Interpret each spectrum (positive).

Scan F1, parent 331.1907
331.1901;100 precursor / 151.0756;74 C9H11O2+ / 177.0913;51 C11H13O2+ / 98.9843;39 / 131.0856;32 C10H11+ /
123.0805;31 / 313.1801;30 C20H25O3+ (loss of H2O) / 93.0701;29 C7H9+ / 81.0700;27 C6H9+ / 107.0857;25 C8H11+ /
105.0700;25 C8H9+ / 109.0650;24 C7H9O+ / 119.0857;23 C9H11+ / 133.1013;23
Annotation: Composition C20H27O4+; not identified further. It comes off at 561 s.

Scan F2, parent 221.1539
221.1539;100 precursor / 121.1014;51 / 161.1328;31 C12H17+ (loss of C2H4O2) / 133.1013;15 / 123.0806;14 /
119.0857;12 C9H11+ / 161.0967;11 C11H13O+ (loss of C3H8O) / 147.0806;9 C10H11O+ (loss of C4H10O) / 175.1484;9 C13H19+ (loss of CH2O2) / 163.1120;8 C11H15O+ (loss of C3H6O) /
203.1436;8 C14H19O+ (loss of H2O) / 105.0699;8 C8H9+ / 143.0857;8 C11H11+ (loss of C3H10O2) / 147.1168;7 C11H15+ (loss of C3H6O2)
Annotation: Composition C14H21O2+; not identified further. It comes off at 573 s.

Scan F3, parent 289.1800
149.0599;100 C9H9O2+ / 289.1801;68 precursor / 271.1697;39 C18H23O2+ (loss of H2O) / 257.1176;25 / 191.1069;23 C12H15O2+ (loss of C6H10O) /
240.1318;19 / 215.1071;17 C14H15O2+ (loss of C4H10O) / 121.1013;16 / 109.0649;15 C7H9O+ / 177.0912;15 C11H13O2+ /
173.0964;14 C12H13O+ / 229.1588;14 C16H21O+ (loss of C2H4O2) / 208.1053;14 / 189.1273;14 C13H17O+
Annotation: Composition C18H25O3+; not identified further. It comes off at 558 s.

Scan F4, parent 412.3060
99.0442;100 C5H7O2+ / 131.0705;72 C6H11O3+ / 123.0806;59 / 101.0598;41 C5H9O2+ / 121.1014;36 /
81.0701;30 C6H9+ / 131.0854;28 C10H11+ / 95.0857;28 C7H11+ / 91.0543;28 C7H7+ / 119.0858;28 C9H11+ /
109.1013;28 C8H13+ / 129.0549;27 C6H9O3+ / 117.0700;26 C9H9+ / 107.0856;25 C8H11+
Annotation: Composition C23H42NO5+; not identified further. It comes off at 574 s.

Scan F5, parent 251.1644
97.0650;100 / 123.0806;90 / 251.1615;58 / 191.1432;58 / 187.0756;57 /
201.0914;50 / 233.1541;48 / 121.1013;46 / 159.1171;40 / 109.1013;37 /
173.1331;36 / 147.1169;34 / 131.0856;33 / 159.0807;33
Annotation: Not annotated. It comes off at 564 s.

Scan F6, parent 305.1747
305.1751;100 precursor / 245.1539;21 C16H21O2+ (loss of C2H4O2) / 151.0755;16 C9H11O2+ / 231.1019;13 C14H15O3+ (loss of C4H10O) / 249.1125;12 C14H17O4+ (loss of C4H8) /
287.1648;11 C18H23O3+ (loss of H2O) / 227.1434;11 C16H19O+ (loss of C2H6O3) / 189.0912;11 C12H13O2+ / 159.1171;9 C12H15+ / 161.0963;9 C11H13O+ /
203.1068;8 C13H15O2+ / 199.1483;7 C15H19+ / 147.0805;5 C10H11O+ / 125.0599;5 C7H9O2+
Annotation: Composition C18H25O4+; not identified further. It comes off at 559 s.

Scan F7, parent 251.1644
219.1381;100 C14H19O2+ (loss of CH4O) / 173.1326;45 C13H17+ (loss of C2H6O3) / 159.0806;12 / 145.0649;11 / 187.0755;10 /
145.1013;10 C11H13+ / 191.1431;10 C13H19O+ (loss of C2H4O2) / 131.0856;9 C10H11+ / 251.1636;5 precursor
Annotation: Likely formula C15H22O3 ([M+H]+, ion C15H23O3+). It comes off at 570 s.
Possible structures for C15H22O3 [M+H]+ (probability): C=C1C2CCC(C)(C)C1CCC(=O)C2C(=O)OC: 0.06 | 3-(2-adamantyl)-2-(methoxymethyl)prop-2-enoic acid, COCC(=CC1C2CC3CC(C2)CC1C3)C(=O)O: 0.04 | not listed: 0.90

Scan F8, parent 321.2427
303.2321;100 C20H31O2+ (loss of H2O) / 275.2372;36 C19H31O+ (loss of CH2O2) / 163.1119;10 C11H15O+ / 135.1169;10 C10H15+ / 109.1013;10 C8H13+ /
133.1013;7 / 147.1169;7 C11H15+ / 121.1013;5 / 137.0962;5 / 151.1119;4 C10H15O+ /
107.0856;4 C8H11+
Annotation: Likely formula C20H32O3 ([M+H]+, ion C20H33O3+). It comes off at 559 s.
Possible structures for C20H32O3 [M+H]+ (probability): 12,15-Epoxy-13,14-dimethyloctadeca-12,14,16-trienoic acid, CC=Cc1oc(CCCCCCCCCCC(=O)O)c(C)c1C: 0.44 | 6-Oxocativic acid, CC1=CC(=O)C2C(C)(C)CCCC2(C)C1CCC(C)CC(=O)O: 0.06 | not listed: 0.50

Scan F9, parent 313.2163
313.2165;100 precursor / 281.1905;44 C20H25O+ (loss of CH4O) / 172.1698;38 / 239.1801;32 C18H23+ (loss of C3H6O2) / 263.1805;32 C20H23+ (loss of CH6O2) /
142.1592;29 / 129.0700;25 C10H9+ / 169.1013;24 C13H13+ / 157.1014;24 C12H13+ / 143.0857;21 C11H11+ /
171.1170;21 C13H15+ / 183.1170;21 C14H15+ / 197.1327;20 C15H17+ / 185.1326;17 C14H17+
Annotation: Composition C21H29O2+; not identified further. It comes off at 547 s.

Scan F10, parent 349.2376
101.0598;100 C5H9O2+ / 129.0547;70 C6H9O3+ / 117.0699;60 C9H9+ / 131.0855;51 C10H11+ / 91.0543;44 C7H7+ /
187.1482;39 C14H19+ / 129.0699;38 C10H9+ / 119.0856;38 C9H11+ / 99.0441;37 C5H7O2+ / 145.1012;36 C11H13+ /
93.0700;34 C7H9+ / 143.0857;32 C11H11+ / 95.0856;32 C7H11+ / 111.0441;30 C6H7O2+
Annotation: Composition C21H33O4+; not identified further. It comes off at 573 s.

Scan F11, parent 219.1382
219.1384;100 precursor / 161.0964;16 C11H13O+ (loss of C3H6O) / 159.1171;16 C12H15+ (loss of C2H4O2) / 131.0858;10 C10H11+ (loss of C4H8O2) / 201.1277;9 C14H17O+ (loss of H2O) /
133.1013;9 / 173.1327;8 C13H17+ (loss of CH2O2) / 159.0808;8 C11H11O+ (loss of C3H8O) / 121.1014;7 / 119.0857;6 C9H11+ /
163.0755;5 C10H11O2+ (loss of C4H8) / 177.1276;5 C12H17O+ (loss of C2H2O) / 105.0701;5 C8H9+ / 145.1014;4 C11H13+ (loss of C3H6O2)
Annotation: Composition C14H19O2+; not identified further. It comes off at 561 s.

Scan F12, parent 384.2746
99.0442;100 C5H7O2+ / 131.0705;65 C6H11O3+ / 101.0598;36 C5H9O2+ / 331.2272;32 C21H31O3+ (loss of 2 H2O + NH3) / 349.2379;25 C21H33O4+ (loss of H2O + NH3) /
129.0549;22 C6H9O3+ / 303.2323;22 C20H31O2+ (loss of CH7NO3) / 131.0854;21 C10H11+ / 117.0699;21 C9H9+ / 95.0857;20 C7H11+ /
119.0857;20 C9H11+ / 187.1483;19 C14H19+ / 91.0543;19 C7H7+ / 93.0700;18 C7H9+
Annotation: Composition C21H38NO5+; not identified further. It comes off at 577 s.

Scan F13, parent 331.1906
331.1899;100 precursor / 123.0805;48 / 177.0914;44 C11H13O2+ / 159.1171;30 C12H15+ / 105.0700;29 C8H9+ /
131.0856;28 C10H11+ / 93.0700;27 C7H9+ / 81.0701;26 C6H9+ / 119.0855;25 C9H11+ / 95.0857;25 C7H11+ /
91.0543;24 C7H7+ / 107.0856;24 C8H11+ / 151.0755;24 C9H11O2+ / 109.0649;23 C7H9O+
Annotation: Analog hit: 4-Androsten-11beta-ol-3,17-dione | CC12CC(O)C3C(CCC4=CC(=O)CCC43C)C1CCC2=O | [M+H]+ | delta +27.9949 | +CO. So [M+H]+ of C20H26O4. The scaffold is a hypothesis. It comes off at 543 s.

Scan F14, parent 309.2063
123.0806;100 / 113.0599;70 C6H9O2+ / 211.1329;52 C12H19O3+ (loss of C6H10O) / 309.2055;51 precursor / 97.0650;45 C6H9O+ /
121.1014;43 / 95.0857;35 C7H11+ / 109.1014;33 C8H13+ / 137.0963;32 / 153.0912;27 C9H13O2+ /
119.0857;26 C9H11+ / 133.1014;26 / 193.1227;26 C12H17O2+ / 107.0857;26 C8H11+
Annotation: Composition C18H29O4+; not identified further. It comes off at 564 s.

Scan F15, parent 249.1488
217.1227;100 C14H17O2+ (loss of CH4O) / 171.1170;56 C13H15+ (loss of C2H6O3) / 189.1276;44 C13H17O+ (loss of C2H4O2) / 137.0599;17 C8H9O2+ / 143.0857;14 C11H11+ /
249.1489;13 precursor / 129.0699;13 C10H9+ / 119.0857;10 C9H11+ / 161.0962;9 C11H13O+ (loss of C4H8O2) / 199.1118;7 C14H15O+ (loss of CH6O2) /
105.0701;7 C8H9+ / 107.0856;7 C8H11+ / 157.1014;7 C12H13+ (loss of C3H8O3) / 133.1014;6
Annotation: Composition C15H21O3+; not identified further. It comes off at 545 s.

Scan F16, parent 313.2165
109.1013;100 C8H13+ / 313.2171;50 precursor / 95.0856;41 C7H11+ / 123.1169;36 C9H15+ / 281.1906;32 C20H25O+ (loss of CH4O) /
263.1799;31 C20H23+ (loss of CH6O2) / 81.0701;28 C6H9+ / 143.0857;27 C11H11+ / 83.0857;27 C6H11+ / 129.0700;26 C10H9+ /
107.0856;25 C8H11+ / 121.1013;24 / 149.1326;23 C11H17+ / 231.2108;22 C17H27+ (loss of C4H2O2)
Annotation: Composition C21H29O2+; not identified further. It comes off at 574 s.

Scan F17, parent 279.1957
123.0806;100 / 123.1169;70 C9H15+ / 121.1013;54 / 109.1014;50 C8H13+ / 141.0912;48 C8H13O2+ /
95.0856;43 C7H11+ / 135.1169;37 C10H15+ / 107.0857;29 C8H11+ / 81.0701;29 C6H9+ / 149.0236;28 /
279.1952;26 precursor / 261.1855;26 C17H25O2+ (loss of H2O) / 145.1012;23 C11H13+ / 149.0963;22 C10H13O+
Annotation: Composition C17H27O3+; not identified further. It comes off at 562 s.

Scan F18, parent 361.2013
361.2011;100 precursor / 137.0962;14 / 151.0756;13 C9H11O2+ / 181.0864;10 C10H13O3+ / 207.1379;10 C13H19O2+ /
123.0806;9 / 127.0391;8 C6H7O3+ / 343.1908;7 C21H27O4+ (loss of H2O) / 109.0650;6 C7H9O+ / 119.0856;6 C9H11+ /
259.1335;5 C16H19O3+ / 81.0701;5 C6H9+ / 255.1019;5 / 189.1277;5 C13H17O+
Annotation: Composition C21H29O5+; not identified further. It comes off at 557 s.

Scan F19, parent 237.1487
205.1225;100 C13H17O2+ (loss of CH4O) / 163.1119;61 C11H15O+ (loss of C3H6O2) / 177.1275;58 C12H17O+ (loss of C2H4O2) / 121.1013;26 / 173.0599;24 /
159.1170;20 C12H15+ (loss of C2H6O3) / 145.0649;20 / 109.1013;18 C8H13+ / 137.0963;18 / 161.1327;17 C12H17+ (loss of C2H4O3) /
219.1745;16 / 117.0700;16 C9H9+ / 107.0856;15 C8H11+ / 205.0871;15
Annotation: Composition C14H21O3+; not identified further. It comes off at 549 s.

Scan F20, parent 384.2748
123.0805;100 / 139.0755;71 C8H11O2+ / 99.0442;70 C5H7O2+ / 101.0598;63 C5H9O2+ / 95.0856;47 C7H11+ /
119.0857;46 C9H11+ / 109.1013;43 C8H13+ / 121.1013;42 / 107.0856;41 C8H11+ / 331.2272;41 C21H31O3+ (loss of 2 H2O + NH3) /
93.0700;41 C7H9+ / 131.0856;39 C10H11+ / 131.0706;38 C6H11O3+ / 81.0702;37 C6H9+
Annotation: Composition C21H38NO5+; not identified further. It comes off at 557 s.

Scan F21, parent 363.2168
363.2163;100 precursor / 129.0548;35 C6H9O3+ / 331.1909;14 C20H27O4+ (loss of CH4O) / 345.2055;11 C21H29O4+ (loss of H2O) / 275.1985;10 /
101.0599;8 C5H9O2+ / 159.1171;7 C12H15+ / 215.1068;6 C14H15O2+ / 123.0805;6 / 275.1281;5 C16H19O4+ (loss of C5H12O) /
109.0649;5 C7H9O+ / 271.1700;4 C18H23O2+ (loss of C3H8O3) / 81.0701;4 C6H9+ / 121.1013;4
Annotation: Composition C21H31O5+; not identified further. It comes off at 547 s.

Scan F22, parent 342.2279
139.0756;100 C8H11O2+ / 307.1911;16 C18H27O4+ (loss of H2O + NH3) / 113.0599;12 C6H9O2+ / 179.1071;11 C11H15O2+ / 97.0649;11 C6H9O+ /
111.0806;9 C7H11O+ / 289.1805;8 C18H25O3+ (loss of 2 H2O + NH3) / 137.0963;8 / 109.1014;8 C8H13+ / 325.2019;7 C18H29O5+ (loss of NH3) /
125.0963;7 C8H13O+ / 197.1174;7 C11H17O3+ / 153.0912;6 C9H13O2+ / 123.0805;5
Annotation: Composition C18H32NO5+; not identified further. It comes off at 563 s.

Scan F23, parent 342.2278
139.0755;100 C8H11O2+ / 113.0598;18 C6H9O2+ / 307.1910;18 C18H27O4+ (loss of H2O + NH3) / 97.0649;15 C6H9O+ / 137.0962;12 /
179.1069;12 C11H15O2+ / 289.1806;11 C18H25O3+ (loss of 2 H2O + NH3) / 111.0806;11 C7H11O+ / 123.0805;11 / 197.1173;9 C11H17O3+ /
109.1013;9 C8H13+ / 325.2016;7 C18H29O5+ (loss of NH3) / 95.0857;6 C7H11+ / 157.0862;6 C8H13O3+
Annotation: Composition C18H32NO5+; not identified further. It comes off at 569 s.

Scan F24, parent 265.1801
109.1013;100 C8H13+ / 247.1697;21 C16H23O2+ (loss of H2O) / 163.1483;20 C12H19+ / 205.1226;19 C13H17O2+ (loss of C3H8O) / 265.1805;18 precursor /
121.1013;15 / 219.1745;15 C15H23O+ (loss of CH2O2) / 107.0856;15 C8H11+ / 137.0963;13 / 95.0856;12 C7H11+ /
161.1328;11 C12H17+ / 177.1275;9 C12H17O+ (loss of C4H8O2) / 159.1172;9 C12H15+ / 237.1852;8 C15H25O2+ (loss of CO)
Annotation: Composition C16H25O3+; not identified further. It comes off at 541 s.

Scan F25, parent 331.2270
101.0598;100 C5H9O2+ / 187.1482;84 C14H19+ / 129.0547;65 C6H9O3+ / 131.0856;44 C10H11+ / 117.0699;39 C9H9+ /
145.1012;35 C11H13+ / 299.2007;33 C20H27O2+ (loss of CH4O) / 331.2262;29 precursor / 129.0695;28 C10H9+ / 281.1901;26 C20H25O+ (loss of CH6O2) /
91.0543;25 C7H7+ / 263.1796;23 C20H23+ (loss of CH8O3) / 171.1167;22 C13H15+ / 143.0856;22 C11H11+
Annotation: Composition C21H31O3+; not identified further. It comes off at 573 s.

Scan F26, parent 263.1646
93.0701;100 C7H9+ / 81.0702;97 C6H9+ / 263.1643;79 precursor / 123.0806;78 / 135.0806;71 C9H11O+ /
109.0650;62 C7H9O+ / 91.0543;61 C7H7+ / 119.0858;54 C9H11+ / 147.0807;54 C10H11O+ / 79.0545;51 C6H7+ /
81.0337;40 C5H5O+ / 107.0493;37 C7H7O+ / 121.0649;35 C8H9O+ / 161.0962;35 C11H13O+
Annotation: Composition C16H23O3+; not identified further. It comes off at 558 s.

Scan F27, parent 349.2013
331.1908;100 C20H27O4+ (loss of H2O) / 163.1119;81 C11H15O+ / 271.1696;34 C18H23O2+ (loss of C2H6O3) / 121.1013;25 / 349.1996;24 precursor /
123.0806;16 / 145.1014;16 C11H13+ / 215.1068;15 C14H15O2+ / 93.0700;14 C7H9+ / 119.0857;14 C9H11+ /
81.0701;13 C6H9+ / 229.1586;13 C16H21O+ / 95.0856;13 C7H11+ / 135.0805;12 C9H11O+
Annotation: Composition C20H29O5+; not identified further. It comes off at 556 s.

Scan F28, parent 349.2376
281.1902;100 C20H25O+ (loss of CH8O3) / 299.2006;97 C20H27O2+ (loss of CH6O2) / 81.0701;89 C6H9+ / 131.0856;86 C10H11+ / 95.0856;86 C7H11+ /
313.2163;83 C21H29O2+ (loss of 2 H2O) / 119.0856;77 C9H11+ / 93.0700;76 C7H9+ / 169.1013;70 C13H13+ / 157.1013;70 C12H13+ /
129.0699;68 C10H9+ / 105.0700;68 C8H9+ / 183.1170;67 C14H15+ / 91.0543;66 C7H7+
Annotation: Composition C21H33O4+; not identified further. It comes off at 548 s.

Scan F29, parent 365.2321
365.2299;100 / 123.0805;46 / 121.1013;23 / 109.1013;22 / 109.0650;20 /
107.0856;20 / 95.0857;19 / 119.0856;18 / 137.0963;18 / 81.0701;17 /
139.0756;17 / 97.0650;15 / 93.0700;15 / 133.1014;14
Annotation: Not annotated. It comes off at 559 s.

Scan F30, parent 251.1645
251.1641;100 precursor / 191.1432;91 C13H19O+ (loss of C2H4O2) / 219.1382;80 C14H19O2+ (loss of CH4O) / 135.0806;60 C9H11O+ / 173.1327;40 C13H17+ (loss of C2H6O3) /
159.1171;36 C12H15+ (loss of C3H8O3) / 98.9843;31 / 163.1120;27 C11H15O+ (loss of C4H8O2) / 107.0856;27 C8H11+ / 109.1013;23 C8H13+ /
201.1275;22 C14H17O+ (loss of CH6O2) / 123.0805;22 / 177.1276;21 C12H17O+ (loss of C3H6O2) / 233.1540;20 C15H21O2+ (loss of H2O)
Annotation: Likely formula C15H22O3 ([M+H]+, ion C15H23O3+). It comes off at 557 s.

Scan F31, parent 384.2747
131.0857;100 C10H11+ / 139.0755;94 C8H11O2+ / 117.0700;88 C9H9+ / 123.0806;86 / 93.0700;82 C7H9+ /
91.0543;81 C7H7+ / 119.0857;77 C9H11+ / 121.1013;69 / 145.1013;68 C11H13+ / 81.0701;68 C6H9+ /
99.0442;67 C5H7O2+ / 105.0701;67 C8H9+ / 79.0545;64 C6H7+ / 187.1483;62 C14H19+
Annotation: Composition C21H38NO5+; not identified further. It comes off at 543 s.

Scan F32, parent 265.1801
149.0963;100 C10H13O+ / 177.1276;62 C12H17O+ (loss of C4H8O2) / 123.0805;48 / 135.0805;35 C9H11O+ / 161.0962;27 C11H13O+ /
97.0649;25 C6H9O+ / 159.1170;21 C12H15+ / 93.0700;20 C7H9+ / 247.1696;19 C16H23O2+ (loss of H2O) / 79.0545;19 C6H7+ /
91.0543;17 C7H7+ / 133.1013;17 / 81.0701;16 C6H9+ / 131.0857;15 C10H11+
Annotation: Composition C16H25O3+; not identified further. It comes off at 572 s.

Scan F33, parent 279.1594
159.1171;100 C12H15+ / 219.1383;65 C14H19O2+ (loss of C2H4O2) / 247.1331;53 C15H19O3+ (loss of CH4O) / 187.1119;49 C13H15O+ (loss of C3H8O3) / 163.1119;45 C11H15O+ /
279.1589;38 precursor / 123.0806;34 / 149.0235;33 C8H5O3+ / 129.0548;28 C6H9O3+ / 109.1013;23 C8H13+ /
119.0857;22 C9H11+ / 95.0857;22 C7H11+ / 121.1013;20 / 149.0961;20 C10H13O+
Annotation: Composition C16H23O4+; not identified further. It comes off at 544 s.

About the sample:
Organism: Pseudo-nitzschia cuspidata
MS platform: Q Exactive
This injection: method: Q Exactive; treatment: jasmonic acid
Data set: 220420 PcuspJA EnvMetabOrbi
Keywords: Ocean
MassIVE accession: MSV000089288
